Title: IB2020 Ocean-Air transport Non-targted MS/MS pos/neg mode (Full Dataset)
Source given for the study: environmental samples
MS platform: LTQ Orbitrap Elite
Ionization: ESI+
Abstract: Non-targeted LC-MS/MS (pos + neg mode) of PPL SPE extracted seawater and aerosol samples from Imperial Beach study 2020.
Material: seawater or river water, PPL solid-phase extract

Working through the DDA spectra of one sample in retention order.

Scan(id="F1", precursorCharge="1+", pepmass=232.1909, rtS=341, mass_to_charge=[57.070, 70.065, 88.075, 89.078, 106.086, 107.089, 109.101, 127.111, 171.138, 172.141, 214.180, 214.216, 232.190], abundance=[1, 4, 100, 2, 81, 2, 1, 4, 85, 5, 5, 2, 47], ion=["C4H9+", "C4H8N+", "C4H10NO+", "", "C4H12NO2+", "", "C8H13+", "C8H15O+", "C10H19O2+", "", "C12H24NO2+", "", "precursor"])
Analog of Lauryl diethanolamide (CCCCCCCCCCCC(=O)N(CCO)CCO); mass difference -56.0626, -C4H8. So [M+H]+ of C12H25NO3. Probably C4H8 fewer (shorter chain); the site is not known. The link is tentative.

Scan(id="F2", precursorCharge="1+", pepmass=321.1810, rtS=352, mass_to_charge=[97.064, 108.044, 122.060, 138.091, 140.107, 150.055, 151.058, 152.070, 164.070, 230.117, 244.133, 245.136, 271.144, 272.128, 273.131, 276.159, 289.154, 290.157, 303.169, 304.153, 305.157, 321.180], abundance=[6, 2, 7, 17, 11, 47, 3, 6, 12, 7, 14, 2, 2, 67, 10, 2, 100, 16, 3, 13, 2, 7], ion=["C6H9O+", "", "C7H8NO+", "C8H12NO+", "C8H14NO+", "C8H8NO2+", "", "C8H10NO2+", "C9H10NO2+", "C14H16NO2+", "C15H18NO2+", "", "", "C16H18NO3+", "", "", "C16H21N2O3+", "", "", "C17H22NO4+", "", "precursor"])
C17H25N2O4+; most likely C17H24N2O4 as [M+H]+. No structure assigned.

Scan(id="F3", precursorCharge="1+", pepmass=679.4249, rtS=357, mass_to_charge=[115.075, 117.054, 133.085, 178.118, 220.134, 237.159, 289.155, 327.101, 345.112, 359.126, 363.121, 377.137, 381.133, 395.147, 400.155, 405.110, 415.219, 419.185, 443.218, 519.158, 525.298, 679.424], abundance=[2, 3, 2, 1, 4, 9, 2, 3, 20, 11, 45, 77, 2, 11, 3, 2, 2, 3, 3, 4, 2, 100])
No confident match or formula.

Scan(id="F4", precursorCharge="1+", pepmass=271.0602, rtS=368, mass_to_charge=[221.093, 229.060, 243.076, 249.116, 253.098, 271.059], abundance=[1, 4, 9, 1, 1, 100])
No confident match or formula.

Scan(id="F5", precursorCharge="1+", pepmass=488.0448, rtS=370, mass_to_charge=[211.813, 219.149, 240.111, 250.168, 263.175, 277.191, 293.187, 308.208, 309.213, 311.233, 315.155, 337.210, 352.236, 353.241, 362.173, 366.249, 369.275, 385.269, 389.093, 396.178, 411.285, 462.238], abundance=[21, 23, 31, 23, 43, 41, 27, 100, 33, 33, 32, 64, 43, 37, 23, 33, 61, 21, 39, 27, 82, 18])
Not annotated.

Scan(id="F6", precursorCharge="1+", pepmass=430.2339, rtS=371, mass_to_charge=[126.091, 194.117, 287.138, 288.122, 389.091, 412.221, 413.205, 430.239], abundance=[2, 8, 100, 8, 2, 15, 5, 23], ion=["", "C11H16NO2+", "C16H19N2O3+", "C16H18NO4+", "", "C23H30N3O4+", "C23H29N2O5+", ""])
Ion formula C23H32N3O5+; adduct and structure open.

Scan(id="F7", precursorCharge="1+", pepmass=354.0719, rtS=387, mass_to_charge=[110.060, 111.063, 126.054, 138.055, 139.060, 156.065, 157.069, 158.026, 170.027, 171.030, 179.081, 185.052, 186.056, 197.051, 231.039, 253.079, 306.068, 320.083, 321.091, 322.094, 334.065, 354.071], abundance=[26, 1, 20, 42, 2, 52, 3, 1, 58, 3, 1, 20, 1, 1, 2, 5, 2, 6, 19, 2, 1, 100], ion=["C6H8NO+", "", "C6H8NO2+", "", "", "", "", "", "", "", "", "C8H7F2N2O+", "", "", "C9H9F2N2OS+", "", "C14H10F2N3O3+", "C15H12F2N3O3+", "C15H13F2N3O3+•", "", "", "precursor"])
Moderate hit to 4'-O-Demethyl pantoprazole sulfide, c1cc(=O)c(OC)c(CSc2nc3ccc(OC(F)F)cc3[nH]2)[nH]1; C15H13F2N3O3S as [M+H]+. The formula is firmer than the structure.

Scan(id="F8", precursorCharge="1+", pepmass=430.2340, rtS=390, mass_to_charge=[126.091, 194.117, 255.112, 287.138, 288.122, 338.185, 412.222, 413.206, 430.232], abundance=[3, 1, 1, 100, 7, 2, 14, 2, 12], ion=["", "", "", "C16H19N2O3+", "C16H18NO4+", "", "C23H30N3O4+", "", "precursor"])
Ion formula C23H32N3O5+; adduct and structure open.

Scan(id="F9", precursorCharge="1+", pepmass=243.1128, rtS=396, mass_to_charge=[130.086, 160.075, 183.091, 184.095, 202.086, 203.089, 211.086, 243.112], abundance=[1, 2, 19, 1, 7, 1, 1, 100], ion=["", "C10H10NO+", "C12H11N2+", "", "C12H12NO2+", "", "C13H11N2O+", "precursor"])
Ion formula C14H15N2O2+; adduct and structure open.

Scan(id="F10", precursorCharge="1+", pepmass=264.1957, rtS=403, mass_to_charge=[58.065, 129.091, 189.163, 204.138, 232.097, 232.132, 233.014, 246.148, 246.185, 264.194], abundance=[38, 3, 3, 3, 4, 11, 2, 3, 4, 100], ion=["C3H8N+", "C7H13O2+", "C14H21+", "C13H18NO+", "", "", "", "", "C16H24NO+", "precursor"])
Ion formula C16H26NO2+; adduct and structure open.

Scan(id="F11", precursorCharge="1+", pepmass=487.2550, rtS=410, mass_to_charge=[72.080, 97.075, 114.102, 115.086, 115.105, 131.129, 255.101, 297.111, 298.115, 325.106, 329.137, 330.142, 347.159, 363.200, 364.185, 427.222, 428.205, 429.209, 469.243, 470.227, 471.230, 487.253], abundance=[9, 2, 49, 2, 2, 30, 2, 13, 2, 4, 17, 3, 4, 2, 3, 2, 8, 2, 5, 14, 3, 100], ion=["C4H10N+", "C5H9N2+", "C5H12N3+", "", "", "C5H15N4+", "C16H15O3+", "C18H17O4+", "", "C19H17O5+", "C19H21O5+", "", "C18H23N2O5+", "", "C18H26N3O5+", "C24H31N2O5+", "C24H30NO6+", "", "C25H33N4O5+", "C25H32N3O6+", "", "precursor"])
C25H35N4O6+; most likely C25H34N4O6 as [M+H]+. No structure assigned.

Scan(id="F12", precursorCharge="1+", pepmass=304.1542, rtS=417, mass_to_charge=[82.065, 105.033, 150.091, 182.117, 183.120, 272.127, 304.154], abundance=[1, 1, 1, 100, 15, 2, 82], ion=["", "", "", "C10H16NO2+", "", "", "precursor"])
[M+H]+ of C17H21NO4: Cocaine, COC(=O)C1C(OC(=O)c2ccccc2)CC2CCC1N2C, or an isomer much like it.
Possible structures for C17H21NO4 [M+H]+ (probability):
  Cocaine, COC(=O)C1C(OC(=O)c2ccccc2)CC2CCC1N2C 40%
  COC(=O)C1(OC(=O)c2ccccc2)CC2CCC(C1)N2C 4%
  other 56%

Scan(id="F13", precursorCharge="1+", pepmass=286.2016, rtS=429, mass_to_charge=[60.080, 85.028, 86.031, 97.101, 125.096, 143.106, 144.101, 183.174, 184.178, 227.127, 228.131, 244.079, 269.117, 272.074, 286.201], abundance=[4, 60, 2, 5, 4, 1, 3, 5, 1, 35, 4, 1, 3, 2, 100], ion=["C3H10N+", "C4H5O2+", "", "C7H13+", "C8H13O+", "", "C7H14NO2+", "C12H23O+", "", "C12H19O4+", "", "", "", "", "precursor"])
Ion formula C15H28NO4+; adduct and structure open. Class: Fatty Acyls.

Scan(id="F14", precursorCharge="1+", pepmass=230.2479, rtS=436, mass_to_charge=[212.237, 213.240, 230.247], abundance=[6, 1, 100], ion=["C14H30N+", "", "precursor"])
C14H32NO+; most likely C14H31NO as [M+H]+. No structure assigned.

Scan(id="F15", precursorCharge="1+", pepmass=310.2014, rtS=442, mass_to_charge=[60.080, 79.054, 81.069, 85.028, 91.054, 93.069, 103.038, 105.069, 107.085, 111.043, 121.101, 131.085, 144.102, 149.096, 157.049, 167.106, 245.975, 251.127, 310.202], abundance=[3, 3, 4, 97, 1, 5, 4, 5, 4, 1, 19, 6, 5, 13, 17, 3, 1, 39, 100], ion=["", "", "C6H9+", "C4H5O2+", "", "C7H9+", "C4H7O3+", "C8H9+", "C8H11+", "", "C9H13+", "C10H11+", "C7H14NO2+", "C10H13O+", "C7H9O4+", "", "", "C14H19O4+", "precursor"])
acylcarnitine; CAR 10:3; C17H27NO4; [M+H]+.

Scan(id="F16", precursorCharge="1+", pepmass=249.1852, rtS=446, mass_to_charge=[83.049, 85.064, 99.080, 107.085, 121.101, 123.080, 133.101, 147.116, 151.111, 165.127, 173.132, 175.111, 189.127, 189.163, 191.143, 194.049, 199.111, 203.179, 205.158, 207.174, 231.174, 249.184], abundance=[2, 3, 6, 2, 5, 2, 3, 3, 9, 19, 2, 3, 4, 4, 5, 2, 2, 2, 7, 4, 13, 100], ion=["C5H7O+", "C5H9O+", "C6H11O+", "C8H11+", "C9H13+", "C8H11O+", "C10H13+", "C11H15+", "C10H15O+", "C11H17O+", "C13H17+", "C12H15O+", "C13H17O+", "C14H21+", "C13H19O+", "", "", "C15H23+", "C14H21O+", "C14H23O+", "C16H23O+", "precursor"])
Ion formula C16H25O2+; adduct and structure open.

Scan(id="F17", precursorCharge="1+", pepmass=294.2065, rtS=447, mass_to_charge=[56.049, 74.060, 75.063, 276.195, 294.206], abundance=[1, 25, 1, 1, 100], ion=["", "C3H8NO+", "", "C17H26NO2+", "precursor"])
C17H28NO3+; most likely C17H27NO3 as [M+H]+. No structure assigned. Class: Prenol lipids.
Possible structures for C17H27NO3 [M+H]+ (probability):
  C=C1CCCC2(C)CC3OC(=O)C(CNCCO)C3CC12 (in silico) 16%
  other 84%

Scan(id="F18", precursorCharge="1+", pepmass=232.1908, rtS=450, mass_to_charge=[70.065, 88.075, 89.078, 106.086, 127.111, 171.138, 172.141, 232.190], abundance=[4, 100, 2, 19, 2, 83, 5, 45], ion=["C4H8N+", "C4H10NO+", "", "C4H12NO2+", "C8H15O+", "C10H19O2+", "", "precursor"])
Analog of Lauryl diethanolamide (CCCCCCCCCCCC(=O)N(CCO)CCO); mass difference -56.0626, -C4H8. Likely C12H25NO3, observed as [M+H]+. Suggests C4H8 fewer (shorter chain). The formula is firmer than the structure.

Scan(id="F19", precursorCharge="1+", pepmass=249.1850, rtS=458, mass_to_charge=[85.064, 99.080, 107.085, 121.101, 133.101, 147.117, 151.111, 165.127, 171.117, 175.111, 175.130, 189.127, 189.163, 191.142, 193.122, 205.158, 207.174, 213.163, 217.121, 218.153, 231.174, 249.184], abundance=[3, 7, 2, 3, 3, 3, 12, 15, 2, 3, 2, 4, 4, 6, 1, 7, 3, 1, 2, 6, 10, 100], ion=["C5H9O+", "C6H11O+", "C8H11+", "C9H13+", "C10H13+", "C11H15+", "C10H15O+", "C11H17O+", "C13H15+", "C12H15O+", "", "C13H17O+", "C14H21+", "C13H19O+", "C12H17O2+", "C14H21O+", "C14H23O+", "C16H21+", "", "", "C16H23O+", "precursor"])
Ion formula C16H25O2+; adduct and structure open. May be an in-source fragment.

Scan(id="F20", precursorCharge="1+", pepmass=300.2172, rtS=463, mass_to_charge=[99.044, 100.047, 158.117, 241.143, 242.146, 300.216], abundance=[100, 5, 2, 14, 2, 45], ion=["C5H7O2+", "", "", "C13H21O4+", "", "precursor"])
Ion formula C16H30NO4+; adduct and structure open. Class: Fatty Acyls.
Possible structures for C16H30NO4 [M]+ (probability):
  [4-carboxy-3-[(E)-oct-2-enoyl]oxybutyl]-trimethylazanium, CCCCCC=CC(=O)OC(CC[N+](C)(C)C)CC(=O)O 24%
  other 76%
